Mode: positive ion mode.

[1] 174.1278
53.9398 2.5
56.0502 2.8 C3H6N+
57.0707 3.1 C4H9+
58.0774 3.1
86.0970 6.2 C5H12N+ (C7H4 lost)
118.0654 7.9 C8H8N+ (C4H8 lost)
120.0245 5.8
128.1060 3.3
130.0500 2.8
132.0806 21.2 C9H10N+ (C3H6 lost)
133.0077 12.1
139.0024 4.4
144.0807 3.7 C10H10N+ (C2H6 lost)
145.0882 5.6 C10H11N+•
146.0603 4.2
151.0184 5.3
159.1045 3.6 C11H13N+•
174.1276 100.0 precursor
Assignment: Ion formula C12H16N+; adduct and structure open. (p = 0.99). Eluted at 93 s.
Possible structures for C12H15N [M+H]+ (probability): 2,2,4-Trimethyl-1,2-dihydroquinoline, CC1=CC(C)(C)Nc2ccccc21 (0.38); other (0.62)

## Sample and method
Sample origin: Mus musculus domesticus
MS platform: Q Exactive
Material: serum
Project: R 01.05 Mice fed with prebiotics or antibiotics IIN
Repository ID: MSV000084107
